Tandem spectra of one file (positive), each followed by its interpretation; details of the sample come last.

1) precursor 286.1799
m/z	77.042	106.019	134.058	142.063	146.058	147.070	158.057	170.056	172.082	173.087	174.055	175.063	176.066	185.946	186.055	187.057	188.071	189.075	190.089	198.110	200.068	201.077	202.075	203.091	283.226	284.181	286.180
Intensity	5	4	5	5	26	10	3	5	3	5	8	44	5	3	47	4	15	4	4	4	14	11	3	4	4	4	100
ion	-	-	-	C10H8N+	C9H8NO+	-	-	-	-	-	C10H8NO2+	-	-	-	C11H8NO2+	-	C11H10NO2+ (C7H14 lost)	-	-	-	-	-	-	-	-	-	precursor
Interpretation: C18H24NO2+; most likely C18H23NO2 as [M+H]+. No structure assigned. Likely class: Quinolines and derivatives. It comes off at 8.3 min.
Chance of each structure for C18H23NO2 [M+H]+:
30% 1-hydroxy-2-(non-1-en-1-yl)quinolin-4-one, CCCCCCCC=Cc1cc(=O)c2ccccc2n1O
12% CCCCCCCC=Cc1[nH]c2ccccc2c(=O)c1O (in silico)
58% not listed

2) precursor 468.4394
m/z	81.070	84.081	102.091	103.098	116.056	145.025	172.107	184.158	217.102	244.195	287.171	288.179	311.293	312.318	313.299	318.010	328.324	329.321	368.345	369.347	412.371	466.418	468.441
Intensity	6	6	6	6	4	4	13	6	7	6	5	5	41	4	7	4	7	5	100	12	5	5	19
ion	C6H9+	C5H10N+	C5H12NO+	-	-	-	-	-	-	-	-	-	C20H39O2+	-	-	-	C20H42NO2+	-	-	-	-	-	precursor
Interpretation: The ion is C29H58NO3+. Likely class: Fatty Acyls. It comes off at 8.2 min.

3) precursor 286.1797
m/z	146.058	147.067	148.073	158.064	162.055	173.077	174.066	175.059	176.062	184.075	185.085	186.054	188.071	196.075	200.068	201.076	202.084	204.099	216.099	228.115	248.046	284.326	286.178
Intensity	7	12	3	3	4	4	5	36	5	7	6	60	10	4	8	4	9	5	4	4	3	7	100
ion	C9H8NO+	-	-	-	C9H8NO2+	-	-	-	-	C12H10NO+	-	C11H8NO2+	C11H10NO2+ (C7H14 lost)	-	C12H10NO2+ (C6H14 lost)	-	C12H12NO2+ (C6H12 lost)	-	-	-	-	-	precursor
Interpretation: C18H24NO2+; most likely C18H23NO2 as [M+H]+. No structure assigned. Likely class: Quinolines and derivatives. It comes off at 8.1 min.
Chance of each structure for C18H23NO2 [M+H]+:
30% 1-hydroxy-2-(non-1-en-1-yl)quinolin-4-one, CCCCCCCC=Cc1cc(=O)c2ccccc2n1O
12% CCCCCCCC=Cc1[nH]c2ccccc2c(=O)c1O (in silico)
58% not listed

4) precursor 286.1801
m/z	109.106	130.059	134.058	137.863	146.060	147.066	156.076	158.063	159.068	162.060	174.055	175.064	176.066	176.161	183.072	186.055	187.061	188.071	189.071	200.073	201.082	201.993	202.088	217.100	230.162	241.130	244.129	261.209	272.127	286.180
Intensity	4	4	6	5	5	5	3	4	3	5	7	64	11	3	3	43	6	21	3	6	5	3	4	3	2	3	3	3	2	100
ion	-	-	C8H8NO+	-	C9H8NO+	-	-	-	-	-	C10H8NO2+	-	-	-	-	C11H8NO2+	-	C11H10NO2+ (C7H14 lost)	-	C12H10NO2+ (C6H14 lost)	-	-	C12H12NO2+ (C6H12 lost)	-	-	-	-	-	-	precursor
Interpretation: C18H24NO2+; most likely C18H23NO2 as [M+H]+. No structure assigned. Likely class: Quinolines and derivatives. It comes off at 7.8 min.
Chance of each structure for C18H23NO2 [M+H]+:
30% 1-hydroxy-2-(non-1-en-1-yl)quinolin-4-one, CCCCCCCC=Cc1cc(=O)c2ccccc2n1O
12% CCCCCCCC=Cc1[nH]c2ccccc2c(=O)c1O (in silico)
58% not listed

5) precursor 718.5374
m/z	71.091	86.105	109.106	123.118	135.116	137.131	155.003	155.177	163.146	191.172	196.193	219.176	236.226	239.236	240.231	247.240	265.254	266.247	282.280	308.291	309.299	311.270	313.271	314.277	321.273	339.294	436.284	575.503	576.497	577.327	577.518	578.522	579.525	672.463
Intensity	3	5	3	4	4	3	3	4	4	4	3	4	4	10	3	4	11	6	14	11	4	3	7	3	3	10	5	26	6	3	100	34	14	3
ion	-	-	-	-	C10H15+	-	-	-	-	-	-	C15H23O+	-	C16H31O+	-	C18H31+	C18H33O+	C17H32NO+	C18H36NO+	-	-	-	C19H37O3+	-	-	-	C21H43NO6P+	C37H67O4+	-	-	C37H69O4+	-	-	-
Interpretation: C39H77NO8P+; most likely C39H76NO8P as [M+H]+. No structure assigned. Likely class: Glycerophospholipids. It comes off at 8.7 min.

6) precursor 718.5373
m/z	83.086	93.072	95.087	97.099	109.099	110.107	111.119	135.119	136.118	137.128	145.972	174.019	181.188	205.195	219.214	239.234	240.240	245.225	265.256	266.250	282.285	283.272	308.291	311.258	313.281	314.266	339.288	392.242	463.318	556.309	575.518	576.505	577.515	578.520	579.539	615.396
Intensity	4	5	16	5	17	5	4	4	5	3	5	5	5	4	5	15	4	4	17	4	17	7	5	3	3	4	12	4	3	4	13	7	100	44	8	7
ion	C6H11+	C7H9+	C7H11+	-	C8H13+	-	-	-	-	-	-	-	-	-	-	-	-	-	-	-	-	-	-	-	-	C18H36NO3+	C21H39O3+	-	-	-	-	-	-	-	C37H71O4+	-
Interpretation: The ion is C39H77NO8P+. Likely class: Glycerophospholipids. It comes off at 8.7 min.

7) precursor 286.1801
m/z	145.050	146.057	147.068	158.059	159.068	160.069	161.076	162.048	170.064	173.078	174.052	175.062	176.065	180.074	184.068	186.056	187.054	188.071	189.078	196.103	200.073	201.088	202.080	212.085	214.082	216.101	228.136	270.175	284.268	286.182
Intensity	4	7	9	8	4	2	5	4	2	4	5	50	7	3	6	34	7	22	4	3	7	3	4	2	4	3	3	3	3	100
ion	-	-	-	C10H8NO+	-	-	-	-	-	-	-	-	-	-	-	C11H8NO2+	-	C11H10NO2+ (C7H14 lost)	-	-	C12H10NO2+ (C6H14 lost)	-	-	-	-	C13H14NO2+ (C5H10 lost)	C15H18NO+ (C3H6O lost)	-	-	precursor
Interpretation: C18H24NO2+; most likely C18H23NO2 as [M+H]+. No structure assigned. Likely class: Quinolines and derivatives. It comes off at 7.9 min.
Chance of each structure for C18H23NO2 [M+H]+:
30% 1-hydroxy-2-(non-1-en-1-yl)quinolin-4-one, CCCCCCCC=Cc1cc(=O)c2ccccc2n1O
8% CCCCCCCC=Cc1[nH]c2ccccc2c(=O)c1O (in silico)
62% not listed

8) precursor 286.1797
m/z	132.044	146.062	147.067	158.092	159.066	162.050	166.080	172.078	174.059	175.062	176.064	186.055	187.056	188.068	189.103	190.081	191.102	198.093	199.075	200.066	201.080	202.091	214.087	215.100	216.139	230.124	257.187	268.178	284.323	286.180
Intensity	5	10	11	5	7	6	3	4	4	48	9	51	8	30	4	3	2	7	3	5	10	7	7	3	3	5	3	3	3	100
ion	C8H6NO+	C9H8NO+	-	-	-	-	-	-	-	-	-	C11H8NO2+	-	C11H10NO2+ (C7H14 lost)	-	-	-	C13H12NO+ (C5H12O lost)	C13H11O2+ (C5H13N lost)	-	-	-	C13H12NO2+ (C5H12 lost)	-	C14H18NO+ (C4H6O lost)	-	-	-	-	precursor
Interpretation: C18H24NO2+; most likely C18H23NO2 as [M+H]+. No structure assigned. Likely class: Quinolines and derivatives. It comes off at 7.7 min.
Chance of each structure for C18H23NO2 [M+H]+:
31% 1-hydroxy-2-(non-1-en-1-yl)quinolin-4-one, CCCCCCCC=Cc1cc(=O)c2ccccc2n1O
9% CCCCCCCC=Cc1[nH]c2ccccc2c(=O)c1O (in silico)
60% not listed

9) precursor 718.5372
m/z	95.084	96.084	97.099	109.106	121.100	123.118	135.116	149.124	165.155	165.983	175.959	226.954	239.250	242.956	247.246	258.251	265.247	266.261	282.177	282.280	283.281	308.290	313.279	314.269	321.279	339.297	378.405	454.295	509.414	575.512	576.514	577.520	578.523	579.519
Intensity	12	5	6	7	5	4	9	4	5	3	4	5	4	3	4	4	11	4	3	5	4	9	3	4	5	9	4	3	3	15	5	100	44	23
ion	C7H11+	-	-	-	C9H13+	C9H15+	C10H15+	-	-	-	-	-	-	-	-	-	-	-	-	C18H36NO+	-	-	-	-	C21H37O2+	-	-	-	-	C34H72O4P+	-	C37H69O4+	-	-
Interpretation: C39H77NO8P+; most likely C39H76NO8P as [M+H]+. No structure assigned. Likely class: Glycerophospholipids. It comes off at 8.6 min.

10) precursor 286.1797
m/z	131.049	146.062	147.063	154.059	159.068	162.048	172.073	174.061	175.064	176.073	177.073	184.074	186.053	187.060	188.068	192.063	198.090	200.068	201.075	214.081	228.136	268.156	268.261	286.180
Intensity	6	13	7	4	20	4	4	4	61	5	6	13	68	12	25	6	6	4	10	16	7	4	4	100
ion	C9H7O+	-	-	-	-	-	-	-	-	-	-	C12H10NO+	C11H8NO2+	-	C11H10NO2+ (C7H14 lost)	-	C13H12NO+ (C5H12O lost)	-	-	-	C15H18NO+ (C3H6O lost)	-	-	precursor
Interpretation: C18H24NO2+; most likely C18H23NO2 as [M+H]+. No structure assigned. Likely class: Quinolines and derivatives. It comes off at 8.1 min.
Chance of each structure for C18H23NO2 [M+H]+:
30% 1-hydroxy-2-(non-1-en-1-yl)quinolin-4-one, CCCCCCCC=Cc1cc(=O)c2ccccc2n1O
12% CCCCCCCC=Cc1[nH]c2ccccc2c(=O)c1O (in silico)
58% not listed

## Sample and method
Species: Pseudomonas aeruginosa
Mass spectrometer: microTOF LC
Extract: ethyl acetate/methanol
Genotype: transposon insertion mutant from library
Strain: PA14
Title: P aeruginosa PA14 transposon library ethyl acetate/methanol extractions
